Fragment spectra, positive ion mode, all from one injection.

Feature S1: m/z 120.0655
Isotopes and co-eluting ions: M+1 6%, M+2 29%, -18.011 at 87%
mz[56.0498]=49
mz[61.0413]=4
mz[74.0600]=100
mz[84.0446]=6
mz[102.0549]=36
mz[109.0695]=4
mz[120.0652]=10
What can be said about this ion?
Likely formula C4H9NO3 ([M+H]+, ion C4H10NO3+). tR 17.5 min. Collision energy 40.
Possible structures for C4H9NO3 [M+H]+ (probability): 16% threonine, CC(O)C(N)C(=O)O; 84% something else
Annotated peaks: 56.0498: C3H6N+ (CH2O2 + H2O lost); 74.0600: C3H8NO+ (CH2O2 lost); 84.0446: C4H6NO+ (2 H2O lost); 102.0549: C4H8NO2+ (H2O lost); 120.0652: C4H10NO3+ (precursor)

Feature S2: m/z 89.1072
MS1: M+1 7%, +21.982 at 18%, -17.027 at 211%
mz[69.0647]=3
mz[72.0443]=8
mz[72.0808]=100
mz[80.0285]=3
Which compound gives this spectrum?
Likely formula C4H12N2 ([M+H]+, ion C4H13N2+). Class: Organonitrogen compounds. tR 17.5 min. Collision energy 40.
Possible structures for C4H12N2 [M+H]+ (probability): 34% Putrescine, NCCCCN; 66% something else
Annotated peaks: 72.0808: C4H10N+ (NH3 lost)

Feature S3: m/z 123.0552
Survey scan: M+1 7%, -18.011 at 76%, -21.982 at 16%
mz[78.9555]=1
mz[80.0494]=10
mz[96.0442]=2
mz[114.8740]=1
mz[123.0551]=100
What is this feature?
Likely formula C6H6N2O ([M+H]+, ion C6H7N2O+). tR 17.5 min. Collision energy 40.
Possible structures for C6H6N2O [M+H]+ (probability): 48% Nicotinamide, NC(=O)c1cccnc1; 26% Isonicotinamide, NC(=O)c1ccncc1; 26% something else
Annotated peaks: 80.0494: C5H6N+ (HNCO lost); 96.0442: C5H6NO+ (HCN lost); 123.0551: C6H7N2O+ (precursor)

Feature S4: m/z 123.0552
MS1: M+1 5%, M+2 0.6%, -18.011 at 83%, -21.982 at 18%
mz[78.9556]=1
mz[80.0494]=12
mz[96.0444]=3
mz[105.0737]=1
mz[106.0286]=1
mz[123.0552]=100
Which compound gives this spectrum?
[M+H]+ of C6H6N2O: Nicotinamide, NC(=O)c1cccnc1. Class: Pyridines and derivatives. tR 17.1 min. Collision energy 40.
Possible structures for C6H6N2O [M+H]+ (probability): 91% Nicotinamide, NC(=O)c1cccnc1; 9% something else
Annotated peaks: 80.0494: C5H6N+ (HNCO lost); 96.0444: C5H6NO+ (HCN lost); 106.0286: C6H4NO+ (NH3 lost); 123.0552: C6H7N2O+ (precursor)

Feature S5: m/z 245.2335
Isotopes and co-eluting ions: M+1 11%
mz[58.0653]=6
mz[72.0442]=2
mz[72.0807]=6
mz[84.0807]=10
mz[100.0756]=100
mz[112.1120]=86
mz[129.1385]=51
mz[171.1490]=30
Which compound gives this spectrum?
C12H28N4O, seen as [M+H]+. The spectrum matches N1-acetylspermine, C(C)(=O)NCCCNCCCCNCCCN (MSI level 2). tR 17.1 min. Collision energy 40.
Annotated peaks: 58.0653: C3H8N+; 72.0442: C3H6NO+; 72.0807: C4H10N+; 84.0807: C5H10N+; 100.0756: C5H10NO+; 112.1120: C7H14N+; 129.1385: C7H17N2+; 171.1490: C9H19N2O+ (C3H10N2 lost)

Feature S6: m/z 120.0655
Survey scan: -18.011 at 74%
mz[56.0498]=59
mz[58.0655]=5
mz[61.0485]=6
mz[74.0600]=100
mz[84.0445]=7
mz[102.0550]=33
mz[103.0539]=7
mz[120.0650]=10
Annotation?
Likely formula C4H9NO3 ([M+H]+, ion C4H10NO3+). tR 17.3 min. Collision energy 40.
Possible structures for C4H9NO3 [M+H]+ (probability): 16% threonine, CC(O)C(N)C(=O)O; 84% something else
Annotated peaks: 56.0498: C3H6N+ (CH2O2 + H2O lost); 58.0655: C3H8N+ (CH2O3 lost); 74.0600: C3H8NO+ (CH2O2 lost); 84.0445: C4H6NO+ (2 H2O lost); 102.0550: C4H8NO2+ (H2O lost); 120.0650: C4H10NO3+ (precursor)

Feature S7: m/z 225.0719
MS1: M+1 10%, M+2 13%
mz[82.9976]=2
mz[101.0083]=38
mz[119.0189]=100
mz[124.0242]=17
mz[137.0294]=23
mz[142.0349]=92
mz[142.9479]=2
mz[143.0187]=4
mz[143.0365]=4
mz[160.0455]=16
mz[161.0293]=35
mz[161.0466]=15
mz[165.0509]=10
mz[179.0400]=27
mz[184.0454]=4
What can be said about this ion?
Not annotated. tR 17.3 min. Collision energy 40.

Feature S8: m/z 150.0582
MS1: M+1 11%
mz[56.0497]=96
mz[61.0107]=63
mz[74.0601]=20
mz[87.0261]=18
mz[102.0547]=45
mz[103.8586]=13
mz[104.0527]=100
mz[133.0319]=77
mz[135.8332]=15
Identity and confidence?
C5H11NO2S, seen as [M+H]+. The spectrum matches Methionine, CSCCC(N)C(=O)O (MSI level 2). tR 17.2 min. Collision energy 40.
Annotated peaks: 56.0497: C3H6N+ (C2H6O2S lost); 61.0107: C2H5S+ (C3H7NO2 lost); 74.0601: C3H8NO+ (C2H4OS lost); 87.0261: C4H7S+ (CH5NO2 lost); 102.0547: C4H8NO2+ (CH4S lost); 104.0527: C4H10NS+ (CH2O2 lost); 133.0319: C5H9O2S+ (NH3 lost)

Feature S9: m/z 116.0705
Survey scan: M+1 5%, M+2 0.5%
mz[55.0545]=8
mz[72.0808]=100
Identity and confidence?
Composition C5H10NO2+; not identified further. tR 17.7 min. Collision energy 40.
Annotated peaks: 55.0545: C4H7+ (CH3NO2 lost); 72.0808: C4H10N+ (CO2 lost)

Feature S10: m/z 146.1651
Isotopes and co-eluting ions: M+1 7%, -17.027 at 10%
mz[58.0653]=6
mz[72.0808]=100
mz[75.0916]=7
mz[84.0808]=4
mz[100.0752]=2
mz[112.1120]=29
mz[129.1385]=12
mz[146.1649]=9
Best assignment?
[M+H]+, C7H19N3, NCCCCNCCCN, spermidine [level 2]. tR 17.3 min. Collision energy 40.
Annotated peaks: 58.0653: C3H8N+ (C4H12N2 lost); 72.0808: C4H10N+ (C3H10N2 lost); 75.0916: C3H11N2+ (C4H9N lost); 129.1385: C7H17N2+ (NH3 lost); 146.1649: C7H20N3+ (precursor)

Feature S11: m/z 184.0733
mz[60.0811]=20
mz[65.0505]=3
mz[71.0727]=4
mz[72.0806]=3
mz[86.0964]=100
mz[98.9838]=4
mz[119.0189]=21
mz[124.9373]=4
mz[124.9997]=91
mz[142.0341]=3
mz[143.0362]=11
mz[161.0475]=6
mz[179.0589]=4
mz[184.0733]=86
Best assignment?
Composition C5H15NO4P+; not identified further. tR 17.2 min. Collision energy 40.
Annotated peaks: 60.0811: C3H10N+; 86.0964: C5H12N+ (H3PO4 lost); 124.9997: C2H6O4P+ (C3H9N lost); 184.0733: C5H15NO4P+ (precursor)

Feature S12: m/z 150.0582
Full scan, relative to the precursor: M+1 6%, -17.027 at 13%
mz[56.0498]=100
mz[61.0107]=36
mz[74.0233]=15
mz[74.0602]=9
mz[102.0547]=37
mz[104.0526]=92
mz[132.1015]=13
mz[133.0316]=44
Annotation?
Methionine, C5H11NO2S, [M+H]+, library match (level 2). SMILES CSCCC(N)C(=O)O. tR 17.6 min. Collision energy 40.
Annotated peaks: 56.0498: C3H6N+ (C2H6O2S lost); 61.0107: C2H5S+ (C3H7NO2 lost); 74.0233: C2H4NO2+ (C3H8S lost); 74.0602: C3H8NO+ (C2H4OS lost); 102.0547: C4H8NO2+ (CH4S lost); 104.0526: C4H10NS+ (CH2O2 lost); 133.0316: C5H9O2S+ (NH3 lost)

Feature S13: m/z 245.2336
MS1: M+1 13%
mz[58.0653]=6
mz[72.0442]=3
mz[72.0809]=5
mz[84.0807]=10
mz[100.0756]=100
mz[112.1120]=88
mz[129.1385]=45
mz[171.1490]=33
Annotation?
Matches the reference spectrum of N1-acetylspermine. Formula C12H28N4O, ion [M+H]+, structure CC(=O)NCCCNCCCCNCCCN. tR 17.3 min. Collision energy 40.
Annotated peaks: 58.0653: C3H8N+; 72.0442: C3H6NO+; 84.0807: C5H10N+; 100.0756: C5H10NO+; 112.1120: C7H14N+; 129.1385: C7H17N2+; 171.1490: C9H19N2O+ (C3H10N2 lost)

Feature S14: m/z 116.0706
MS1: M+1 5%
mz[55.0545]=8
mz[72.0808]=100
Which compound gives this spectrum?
Composition C5H10NO2+; not identified further. tR 17.1 min. Collision energy 40.
Annotated peaks: 55.0545: C4H7+ (CH3NO2 lost); 72.0808: C4H10N+ (CO2 lost)

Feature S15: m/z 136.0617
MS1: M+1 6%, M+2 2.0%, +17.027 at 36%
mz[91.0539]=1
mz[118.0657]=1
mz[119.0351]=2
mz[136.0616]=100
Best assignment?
Composition C5H6N5+; not identified further. tR 17.7 min. Collision energy 40.
Annotated peaks: 119.0351: C5H3N4+ (NH3 lost); 136.0616: C5H6N5+ (precursor)

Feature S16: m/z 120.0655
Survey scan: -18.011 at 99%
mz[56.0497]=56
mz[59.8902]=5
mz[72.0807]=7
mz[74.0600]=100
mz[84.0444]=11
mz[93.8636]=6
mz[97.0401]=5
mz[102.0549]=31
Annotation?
Likely formula C4H9NO3 ([M+H]+, ion C4H10NO3+). tR 17.7 min. Collision energy 40.
Possible structures for C4H9NO3 [M+H]+ (probability): 16% threonine, CC(O)C(N)C(=O)O; 84% something else
Annotated peaks: 56.0497: C3H6N+ (CH2O2 + H2O lost); 74.0600: C3H8NO+ (CH2O2 lost); 84.0444: C4H6NO+ (2 H2O lost); 102.0549: C4H8NO2+ (H2O lost)

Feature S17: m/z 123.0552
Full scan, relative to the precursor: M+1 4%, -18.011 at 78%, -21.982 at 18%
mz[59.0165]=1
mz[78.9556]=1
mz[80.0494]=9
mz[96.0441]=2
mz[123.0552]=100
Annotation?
Likely formula C6H6N2O ([M+H]+, ion C6H7N2O+). tR 17.3 min. Collision energy 40.
Possible structures for C6H6N2O [M+H]+ (probability): 48% Nicotinamide, NC(=O)c1cccnc1; 34% Isonicotinamide, NC(=O)c1ccncc1; 18% something else
Annotated peaks: 80.0494: C5H6N+ (HNCO lost); 96.0441: C5H6NO+ (HCN lost); 123.0552: C6H7N2O+ (precursor)

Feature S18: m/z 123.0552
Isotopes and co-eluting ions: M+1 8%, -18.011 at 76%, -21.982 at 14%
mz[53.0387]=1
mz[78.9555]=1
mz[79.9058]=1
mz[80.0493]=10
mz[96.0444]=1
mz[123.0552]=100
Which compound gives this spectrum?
Likely formula C6H6N2O ([M+H]+, ion C6H7N2O+). tR 17.7 min. Collision energy 40.
Possible structures for C6H6N2O [M+H]+ (probability): 48% Nicotinamide, NC(=O)c1cccnc1; 12% Isonicotinamide, NC(=O)c1ccncc1; 40% something else
Annotated peaks: 53.0387: C4H5+ (C2H2N2O lost); 80.0493: C5H6N+ (HNCO lost); 96.0444: C5H6NO+ (HCN lost); 123.0552: C6H7N2O+ (precursor)

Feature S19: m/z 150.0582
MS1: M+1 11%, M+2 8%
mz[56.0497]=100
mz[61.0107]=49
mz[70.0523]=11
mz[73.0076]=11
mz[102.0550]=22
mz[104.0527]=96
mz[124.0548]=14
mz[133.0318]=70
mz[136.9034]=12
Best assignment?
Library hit: Methionine; C5H11NO2S; [M+H]+; O=C(O)C(N)CCSC. tR 17.4 min. Collision energy 40.
Annotated peaks: 56.0497: C3H6N+ (C2H6O2S lost); 61.0107: C2H5S+ (C3H7NO2 lost); 102.0550: C4H8NO2+ (CH4S lost); 104.0527: C4H10NS+ (CH2O2 lost); 133.0318: C5H9O2S+ (NH3 lost)

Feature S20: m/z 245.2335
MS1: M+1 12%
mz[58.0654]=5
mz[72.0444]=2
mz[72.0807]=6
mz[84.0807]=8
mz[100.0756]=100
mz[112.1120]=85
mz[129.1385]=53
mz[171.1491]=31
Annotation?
Putatively N1-acetylspermine (C12H28N4O, [M+H]+): CC(=O)NCCCNCCCCNCCCN. tR 17.5 min. Collision energy 40.
Annotated peaks: 58.0654: C3H8N+; 72.0444: C3H6NO+; 72.0807: C4H10N+; 84.0807: C5H10N+; 100.0756: C5H10NO+; 112.1120: C7H14N+; 129.1385: C7H17N2+; 171.1491: C9H19N2O+ (C3H10N2 lost)

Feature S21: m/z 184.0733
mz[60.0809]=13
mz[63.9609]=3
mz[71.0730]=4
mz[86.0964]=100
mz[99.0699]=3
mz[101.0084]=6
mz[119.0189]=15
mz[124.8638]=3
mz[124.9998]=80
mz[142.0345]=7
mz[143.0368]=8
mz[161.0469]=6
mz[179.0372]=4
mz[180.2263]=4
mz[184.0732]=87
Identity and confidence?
Composition C5H15NO4P+; not identified further. tR 17.4 min. Collision energy 40.
Annotated peaks: 60.0809: C3H10N+; 86.0964: C5H12N+ (H3PO4 lost); 124.9998: C2H6O4P+ (C3H9N lost); 184.0732: C5H15NO4P+ (precursor)

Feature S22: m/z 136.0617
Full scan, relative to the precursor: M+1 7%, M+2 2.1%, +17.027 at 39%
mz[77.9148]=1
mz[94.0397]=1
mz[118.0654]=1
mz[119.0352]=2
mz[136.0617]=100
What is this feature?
Composition C5H6N5+; not identified further. May be an in-source fragment. tR 17.5 min. Collision energy 40.
Annotated peaks: 94.0397: C4H4N3+ (CH2N2 lost); 119.0352: C5H3N4+ (NH3 lost); 136.0617: C5H6N5+ (precursor)

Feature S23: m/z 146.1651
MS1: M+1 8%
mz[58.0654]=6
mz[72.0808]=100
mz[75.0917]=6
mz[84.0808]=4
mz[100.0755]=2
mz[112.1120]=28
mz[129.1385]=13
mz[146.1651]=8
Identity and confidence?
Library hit: spermidine; C7H19N3; [M+H]+; NCCCCNCCCN. tR 17.7 min. Collision energy 40.
Annotated peaks: 58.0654: C3H8N+ (C4H12N2 lost); 72.0808: C4H10N+ (C3H10N2 lost); 75.0917: C3H11N2+ (C4H9N lost); 129.1385: C7H17N2+ (NH3 lost); 146.1651: C7H20N3+ (precursor)

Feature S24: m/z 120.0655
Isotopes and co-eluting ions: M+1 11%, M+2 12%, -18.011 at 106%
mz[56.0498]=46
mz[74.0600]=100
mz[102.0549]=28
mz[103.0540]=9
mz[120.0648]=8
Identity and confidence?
Likely formula C4H9NO3 ([M+H]+, ion C4H10NO3+). tR 17.1 min. Collision energy 40.
Possible structures for C4H9NO3 [M+H]+ (probability): 16% threonine, CC(O)C(N)C(=O)O; 84% something else
Annotated peaks: 56.0498: C3H6N+ (CH2O2 + H2O lost); 74.0600: C3H8NO+ (CH2O2 lost); 102.0549: C4H8NO2+ (H2O lost); 120.0648: C4H10NO3+ (precursor)

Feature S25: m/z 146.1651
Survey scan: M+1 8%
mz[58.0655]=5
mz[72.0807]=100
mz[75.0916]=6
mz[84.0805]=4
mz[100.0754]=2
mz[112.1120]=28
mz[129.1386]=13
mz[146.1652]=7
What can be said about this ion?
C7H19N3, seen as [M+H]+. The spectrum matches spermidine, NCCCCNCCCN (MSI level 2). tR 17.5 min. Collision energy 40.
Annotated peaks: 58.0655: C3H8N+ (C4H12N2 lost); 72.0807: C4H10N+ (C3H10N2 lost); 75.0916: C3H11N2+ (C4H9N lost); 129.1386: C7H17N2+ (NH3 lost); 146.1652: C7H20N3+ (precursor)

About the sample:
Sample origin: Homo sapiens
Mass spectrometer: Thermo Q Exactive Plus Orbitrap
Clinical group: glioblastoma
Material: tumor-infiltrating myeloid cells
Run details: chromatography: HILIC; Water''s Xbridge amide (100 x 3mm, 3.5 um); treatment: Tumor
Dataset: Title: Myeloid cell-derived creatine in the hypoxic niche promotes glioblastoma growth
